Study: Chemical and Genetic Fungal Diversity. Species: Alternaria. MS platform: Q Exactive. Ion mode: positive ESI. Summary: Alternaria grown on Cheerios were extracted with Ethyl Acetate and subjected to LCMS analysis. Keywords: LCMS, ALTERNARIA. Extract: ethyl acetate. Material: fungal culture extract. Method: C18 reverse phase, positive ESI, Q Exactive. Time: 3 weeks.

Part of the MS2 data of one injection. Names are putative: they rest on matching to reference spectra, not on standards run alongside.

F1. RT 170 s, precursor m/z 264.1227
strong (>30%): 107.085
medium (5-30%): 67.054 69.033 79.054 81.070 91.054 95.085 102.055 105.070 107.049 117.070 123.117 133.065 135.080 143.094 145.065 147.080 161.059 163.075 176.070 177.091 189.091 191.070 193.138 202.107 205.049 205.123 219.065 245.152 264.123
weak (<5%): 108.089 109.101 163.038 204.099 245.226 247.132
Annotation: Composition C14H18NO4+; not identified further. Estimated probability 0.99.
Peak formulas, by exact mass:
- 67.054 C5H7+ (C9H11NO4 lost)
- 69.033 C4H5O+ (C10H13NO3 lost)
- 79.054 C6H7+ (C8H11NO4 lost)
- 81.070 C6H9+ (C8H9NO4 lost)
- 91.054 C7H7+ (C7H11NO4 lost)
- 95.085 C7H11+ (C7H7NO4 lost)
- 102.055 C4H8NO2+ (C10H10O2 lost)
- 105.070 C8H9+ (C6H9NO4 lost)
- 107.049 C7H7O+ (C7H11NO3 lost)
- 107.085 C8H11+ (C6H7NO4 lost)
- 109.101 C8H13+ (C6H5NO4 lost)
- 117.070 C9H9+ (C5H9NO4 lost)
- 123.117 C9H15+ (C5H3NO4 lost)
- 133.065 C9H9O+ (C5H9NO3 lost)
- 135.080 C9H11O+ (C5H7NO3 lost)
- 145.065 C10H9O+ (C4H9NO3 lost)
- 147.080 C10H11O+ (C4H7NO3 lost)
- 161.059 C10H9O2+ (C4H9NO2 lost)
- 163.038 C9H7O3+ (C5H11NO lost)
- 163.075 C10H11O2+ (C4H7NO2 lost)
- 176.070 C10H10NO2+ (C4H8O2 lost)
- 177.091 C11H13O2+ (C3H5NO2 lost)
- 189.091 C12H13O2+ (C2H5NO2 lost)
- 191.070 C11H11O3+ (C3H7NO lost)
- 205.049 C11H9O4+ (C3H9N lost)
- 205.123 C13H17O2+ (CHNO2 lost)
- 219.065 C12H11O4+ (C2H7N lost)
- 264.123 C14H18NO4+ (precursor)

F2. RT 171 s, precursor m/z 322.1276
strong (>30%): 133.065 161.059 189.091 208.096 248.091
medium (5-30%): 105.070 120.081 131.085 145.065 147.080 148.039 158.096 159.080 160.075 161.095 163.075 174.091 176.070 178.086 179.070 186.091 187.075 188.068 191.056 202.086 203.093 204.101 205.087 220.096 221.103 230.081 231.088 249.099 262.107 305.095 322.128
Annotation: Composition C16H20NO6+; not identified further. Estimated probability 0.99.
Peak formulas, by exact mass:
- 105.070 C8H9+
- 120.081 C8H10N+
- 131.085 C10H11+ (C6H9NO6 lost)
- 133.065 C9H9O+ (C7H11NO5 lost)
- 145.065 C10H9O+ (C6H11NO5 lost)
- 147.080 C10H11O+ (C6H9NO5 lost)
- 148.039 C8H6NO2+ (C8H14O4 lost)
- 158.096 C11H12N+ (C5H8O6 lost)
- 159.080 C11H11O+ (C5H9NO5 lost)
- 160.075 C10H10NO+ (C6H10O5 lost)
- 161.059 C10H9O2+ (C6H11NO4 lost)
- 161.095 C11H13O+ (C5H7NO5 lost)
- 163.075 C10H11O2+ (C6H9NO4 lost)
- 174.091 C11H12NO+ (C5H8O5 lost)
- 176.070 C10H10NO2+ (C6H10O4 lost)
- 178.086 C10H12NO2+ (C6H8O4 lost)
- 179.070 C10H11O3+ (C6H9NO3 lost)
- 186.091 C12H12NO+ (C4H8O5 lost)
- 187.075 C12H11O2+ (C4H9NO4 lost)
- 189.091 C12H13O2+ (C4H7NO4 lost)
- 202.086 C12H12NO2+ (C4H8O4 lost)
- 203.093 C12H13NO2+•
- 204.101 C12H14NO2+ (C4H6O4 lost)
- 208.096 C11H14NO3+ (C5H6O3 lost)
- 220.096 C12H14NO3+ (C4H6O3 lost)
- 230.081 C13H12NO3+ (C3H8O3 lost)
- 231.088 C13H13NO3+•
- 248.091 C13H14NO4+ (C3H6O2 lost)
- 249.099 C13H15NO4+•
- 262.107 C14H16NO4+ (C2H4O2 lost)
- 322.128 C16H20NO6+ (precursor)

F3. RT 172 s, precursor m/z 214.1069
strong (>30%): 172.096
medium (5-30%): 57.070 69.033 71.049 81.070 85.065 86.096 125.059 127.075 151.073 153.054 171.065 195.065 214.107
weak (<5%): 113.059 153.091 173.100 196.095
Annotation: Composition C10H16NO4+; not identified further. Estimated probability 1.00.
Peak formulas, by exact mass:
- 57.070 C4H9+ (C6H7NO4 lost)
- 69.033 C4H5O+ (C6H11NO3 lost)
- 71.049 C4H7O+ (C6H9NO3 lost)
- 81.070 C6H9+ (C4H7NO4 lost)
- 85.065 C5H9O+ (C5H7NO3 lost)
- 86.096 C5H12N+ (C5H4O4 lost)
- 113.059 C6H9O2+ (C4H7NO2 lost)
- 125.059 C7H9O2+ (C3H7NO2 lost)
- 127.075 C7H11O2+ (C3H5NO2 lost)
- 153.054 C8H9O3+ (C2H7NO lost)
- 153.091 C9H13O2+ (CH3NO2 lost)
- 171.065 C8H11O4+ (C2H5N lost)
- 172.096 C8H14NO3+ (C2H2O lost)
- 214.107 C10H16NO4+ (precursor)

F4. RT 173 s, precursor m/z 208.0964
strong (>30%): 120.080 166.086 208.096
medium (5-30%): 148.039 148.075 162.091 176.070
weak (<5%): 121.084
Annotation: Tentative: N-acetylphenylalanine (C11H13NO3, [M+H]+), CC(=O)NC(Cc1ccccc1)C(=O)O, or a close isomer. Belongs to Carboxylic acids and derivatives. May be an in-source fragment of F2.
Peak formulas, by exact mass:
- 120.080 C8H10N+ (C3H4O3 lost)
- 162.091 C10H12NO+ (CH2O2 lost)
- 166.086 C9H12NO2+ (C2H2O lost)
- 208.096 C11H14NO3+ (precursor)

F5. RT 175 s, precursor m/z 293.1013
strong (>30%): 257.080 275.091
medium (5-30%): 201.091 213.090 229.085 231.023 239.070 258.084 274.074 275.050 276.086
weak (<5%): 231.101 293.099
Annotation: [M+H]+ of C15H16O6. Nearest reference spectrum Altenuene, COc1cc(O)c2c(c1)C1=CC(O)C(O)CC1(C)OC2=O; the fit is partial, so an isomer is as likely. (Benzopyrans).
Peak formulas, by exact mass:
- 201.091 C13H13O2+ (C2H4O4 lost)
- 213.090 C14H13O2+ (CH4O4 lost)
- 229.085 C14H13O3+ (CH2O2 + H2O lost)
- 231.101 C14H15O3+ (CH2O3 lost)
- 239.070 C15H11O3+ (3 H2O lost)
- 257.080 C15H13O4+ (2 H2O lost)
- 275.091 C15H15O5+ (H2O lost)
- 293.099 C15H17O6+ (precursor)

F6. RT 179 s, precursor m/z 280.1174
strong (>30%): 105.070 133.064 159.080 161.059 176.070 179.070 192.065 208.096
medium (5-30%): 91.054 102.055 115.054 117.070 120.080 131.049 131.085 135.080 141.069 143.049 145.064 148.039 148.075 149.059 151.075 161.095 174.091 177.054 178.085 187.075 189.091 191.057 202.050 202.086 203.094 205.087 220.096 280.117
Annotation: Composition C14H18NO5+; not identified further. Estimated probability 0.99.
Peak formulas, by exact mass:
- 91.054 C7H7+ (C7H11NO5 lost)
- 102.055 C4H8NO2+ (C10H10O3 lost)
- 105.070 C8H9+ (C6H9NO5 lost)
- 115.054 C9H7+ (C5H11NO5 lost)
- 117.070 C9H9+ (C5H9NO5 lost)
- 120.080 C8H10N+ (C6H8O5 lost)
- 131.049 C9H7O+ (C5H11NO4 lost)
- 131.085 C10H11+ (C4H7NO5 lost)
- 133.064 C9H9O+ (C5H9NO4 lost)
- 135.080 C9H11O+ (C5H7NO4 lost)
- 141.069 C11H9+ (C3H9NO5 lost)
- 143.049 C10H7O+ (C4H11NO4 lost)
- 145.064 C10H9O+ (C4H9NO4 lost)
- 148.039 C8H6NO2+ (C6H12O3 lost)
- 148.075 C9H10NO+ (C5H8O4 lost)
- 149.059 C9H9O2+ (C5H9NO3 lost)
- 151.075 C9H11O2+ (C5H7NO3 lost)
- 159.080 C11H11O+ (C3H7NO4 lost)
- 161.059 C10H9O2+ (C4H9NO3 lost)
- 161.095 C11H13O+ (C3H5NO4 lost)
- 174.091 C11H12NO+ (C3H6O4 lost)
- 176.070 C10H10NO2+ (C4H8O3 lost)
- 177.054 C10H9O3+ (C4H9NO2 lost)
- 178.085 C10H12NO2+ (C4H6O3 lost)
- 179.070 C10H11O3+ (C4H7NO2 lost)
- 187.075 C12H11O2+ (C2H7NO3 lost)
- 189.091 C12H13O2+ (C2H5NO3 lost)
- 191.057 C10H9NO3+•
- 192.065 C10H10NO3+ (C4H8O2 lost)
- 202.050 C11H8NO3+ (C3H10O2 lost)
- 202.086 C12H12NO2+ (C2H6O3 lost)
- 203.094 C12H13NO2+•
- 208.096 C11H14NO3+ (C3H4O2 lost)
- 220.096 C12H14NO3+ (C2H4O2 lost)
- 280.117 C14H18NO5+ (precursor)

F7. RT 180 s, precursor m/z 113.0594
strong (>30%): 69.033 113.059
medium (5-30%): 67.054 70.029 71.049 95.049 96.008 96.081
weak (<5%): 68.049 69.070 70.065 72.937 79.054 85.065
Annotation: Composition C6H9O2+; not identified further. Estimated probability 1.00.
Peak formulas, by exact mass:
- 67.054 C5H7+ (CH2O2 lost)
- 69.033 C4H5O+ (C2H4O lost)
- 69.070 C5H9+ (CO2 lost)
- 71.049 C4H7O+ (C2H2O lost)
- 85.065 C5H9O+ (CO lost)
- 95.049 C6H7O+ (H2O lost)
- 113.059 C6H9O2+ (precursor)
Candidates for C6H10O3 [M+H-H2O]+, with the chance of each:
- (Hydroxyethyl)methacrylate, C=C(C)C(=O)OCCO (14%)
- something else (86%)

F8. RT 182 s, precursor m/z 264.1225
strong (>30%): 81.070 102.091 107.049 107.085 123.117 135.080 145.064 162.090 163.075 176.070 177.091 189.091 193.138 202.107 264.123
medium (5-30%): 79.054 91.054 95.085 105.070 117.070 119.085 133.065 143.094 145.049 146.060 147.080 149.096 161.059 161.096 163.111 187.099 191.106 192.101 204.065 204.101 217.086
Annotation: Composition C14H18NO4+; not identified further. Estimated probability 0.96.
Peak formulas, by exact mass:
- 79.054 C6H7+ (C8H11NO4 lost)
- 81.070 C6H9+ (C8H9NO4 lost)
- 91.054 C7H7+ (C7H11NO4 lost)
- 95.085 C7H11+ (C7H7NO4 lost)
- 102.091 C5H12NO+ (C9H6O3 lost)
- 105.070 C8H9+ (C6H9NO4 lost)
- 107.049 C7H7O+ (C7H11NO3 lost)
- 107.085 C8H11+ (C6H7NO4 lost)
- 117.070 C9H9+ (C5H9NO4 lost)
- 119.085 C9H11+ (C5H7NO4 lost)
- 123.117 C9H15+ (C5H3NO4 lost)
- 133.065 C9H9O+ (C5H9NO3 lost)
- 135.080 C9H11O+ (C5H7NO3 lost)
- 145.049 C6H9O4+ (C8H9N lost)
- 145.064 C10H9O+ (C4H9NO3 lost)
- 146.060 C9H8NO+ (C5H10O3 lost)
- 147.080 C10H11O+ (C4H7NO3 lost)
- 149.096 C10H13O+ (C4H5NO3 lost)
- 161.059 C10H9O2+ (C4H9NO2 lost)
- 161.096 C11H13O+ (C3H5NO3 lost)
- 162.090 C10H12NO+ (C4H6O3 lost)
- 163.075 C10H11O2+ (C4H7NO2 lost)
- 163.111 C11H15O+ (C3H3NO3 lost)
- 176.070 C10H10NO2+ (C4H8O2 lost)
- 177.091 C11H13O2+ (C3H5NO2 lost)
- 187.099 C12H13NO+•
- 189.091 C12H13O2+ (C2H5NO2 lost)
- 191.106 C12H15O2+ (C2H3NO2 lost)
- 192.101 C11H14NO2+ (C3H4O2 lost)
- 204.065 C11H10NO3+ (C3H8O lost)
- 204.101 C12H14NO2+ (C2H4O2 lost)
- 217.086 C13H13O3+ (CH5NO lost)
- 264.123 C14H18NO4+ (precursor)

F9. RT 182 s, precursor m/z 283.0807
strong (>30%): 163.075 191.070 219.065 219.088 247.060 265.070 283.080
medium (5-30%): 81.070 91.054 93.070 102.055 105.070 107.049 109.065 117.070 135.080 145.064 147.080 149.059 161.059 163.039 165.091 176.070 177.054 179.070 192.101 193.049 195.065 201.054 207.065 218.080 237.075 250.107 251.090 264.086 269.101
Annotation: C13H15O7+; most likely C13H14O7 as [M+H]+. No structure assigned. Estimated probability 0.91.
Peak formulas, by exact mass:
- 81.070 C6H9+
- 91.054 C7H7+ (C6H8O7 lost)
- 93.070 C7H9+ (C6H6O7 lost)
- 105.070 C8H9+ (C5H6O7 lost)
- 107.049 C7H7O+ (C6H8O6 lost)
- 109.065 C7H9O+ (C6H6O6 lost)
- 117.070 C9H9+ (C4H6O7 lost)
- 135.080 C9H11O+ (C4H4O6 lost)
- 145.064 C10H9O+ (C3H6O6 lost)
- 147.080 C10H11O+ (C3H4O6 lost)
- 149.059 C9H9O2+ (C4H6O5 lost)
- 161.059 C10H9O2+ (C3H6O5 lost)
- 163.039 C9H7O3+ (C4H8O4 lost)
- 163.075 C10H11O2+ (C3H4O5 lost)
- 165.091 C10H13O2+ (C3H2O5 lost)
- 177.054 C10H9O3+ (C3H6O4 lost)
- 179.070 C10H11O3+ (C3H4O4 lost)
- 191.070 C11H11O3+ (C2H4O4 lost)
- 193.049 C10H9O4+ (C3H6O3 lost)
- 195.065 C10H11O4+ (C3H4O3 lost)
- 201.054 C12H9O3+ (CH6O4 lost)
- 207.065 C11H11O4+ (C2H4O3 lost)
- 219.065 C12H11O4+ (CH2O2 + H2O lost)
- 237.075 C12H13O5+ (CH2O2 lost)
- 247.060 C13H11O5+ (2 H2O lost)
- 265.070 C13H13O6+ (H2O lost)
- 283.080 C13H15O7+ (precursor)

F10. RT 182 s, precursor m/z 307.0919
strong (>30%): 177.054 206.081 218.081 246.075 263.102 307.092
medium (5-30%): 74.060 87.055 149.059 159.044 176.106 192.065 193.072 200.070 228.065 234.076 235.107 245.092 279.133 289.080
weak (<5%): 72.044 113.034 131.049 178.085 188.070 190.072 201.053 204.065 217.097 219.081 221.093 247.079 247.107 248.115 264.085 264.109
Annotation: Tentative composition C14H15N2O6+. Estimated probability 0.82.
Peak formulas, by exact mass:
- 72.044 C3H6NO+
- 74.060 C3H8NO+
- 87.055 C3H7N2O+
- 113.034 C4H5N2O2+ (C10H10O4 lost)
- 131.049 C9H7O+ (C5H8N2O5 lost)
- 149.059 C9H9O2+ (C5H6N2O4 lost)
- 159.044 C10H7O2+ (C4H8N2O4 lost)
- 176.106 C11H14NO+ (C3HNO5 lost)
- 177.054 C10H9O3+ (C4H6N2O3 lost)
- 178.085 C10H12NO2+ (C4H3NO4 lost)
- 188.070 C11H10NO2+ (C3H5NO4 lost)
- 192.065 C10H10NO3+ (C4H5NO3 lost)
- 200.070 C12H10NO2+ (C2H5NO4 lost)
- 201.053 C12H9O3+ (C2H6N2O3 lost)
- 204.065 C11H10NO3+ (C3H5NO3 lost)
- 206.081 C11H12NO3+ (C3H3NO3 lost)
- 217.097 C12H13N2O2+ (C2H2O4 lost)
- 218.081 C12H12NO3+ (C2H3NO3 lost)
- 228.065 C13H10NO3+ (CH5NO3 lost)
- 234.076 C12H12NO4+ (C2H3NO2 lost)
- 235.107 C12H15N2O3+ (C2O3 lost)
- 245.092 C13H13N2O3+ (CH2O3 lost)
- 246.075 C13H12NO4+ (CH3NO2 lost)
- 263.102 C13H15N2O4+ (CO2 lost)
- 264.085 C13H14NO5+ (HNCO lost)
- 307.092 C14H15N2O6+ (precursor)

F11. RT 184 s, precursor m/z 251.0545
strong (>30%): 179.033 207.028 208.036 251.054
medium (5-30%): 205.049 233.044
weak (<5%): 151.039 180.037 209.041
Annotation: Composition C12H11O6+; not identified further. Estimated probability 1.00.
Peak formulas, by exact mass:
- 151.039 C8H7O3+ (C4H4O3 lost)
- 179.033 C9H7O4+ (C3H4O2 lost)
- 205.049 C11H9O4+ (CH2O2 lost)
- 207.028 C10H7O5+ (C2H4O lost)
- 208.036 C10H8O5+•
- 233.044 C12H9O5+ (H2O lost)
- 251.054 C12H11O6+ (precursor)

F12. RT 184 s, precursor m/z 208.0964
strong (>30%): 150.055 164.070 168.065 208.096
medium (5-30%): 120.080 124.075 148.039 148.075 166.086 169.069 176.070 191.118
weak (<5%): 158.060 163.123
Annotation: Composition C11H14NO3+; not identified further. Estimated probability 0.99.
Peak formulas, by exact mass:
- 120.080 C8H10N+ (C3H4O3 lost)
- 124.075 C7H10NO+ (C4H4O2 lost)
- 148.039 C8H6NO2+ (C3H8O lost)
- 148.075 C9H10NO+ (C2H4O2 lost)
- 150.055 C8H8NO2+ (C3H6O lost)
- 158.060 C10H8NO+ (CH6O2 lost)
- 164.070 C9H10NO2+ (C2H4O lost)
- 166.086 C9H12NO2+ (C2H2O lost)
- 168.065 C8H10NO3+ (C3H4 lost)
- 176.070 C10H10NO2+ (CH4O lost)
- 208.096 C11H14NO3+ (precursor)
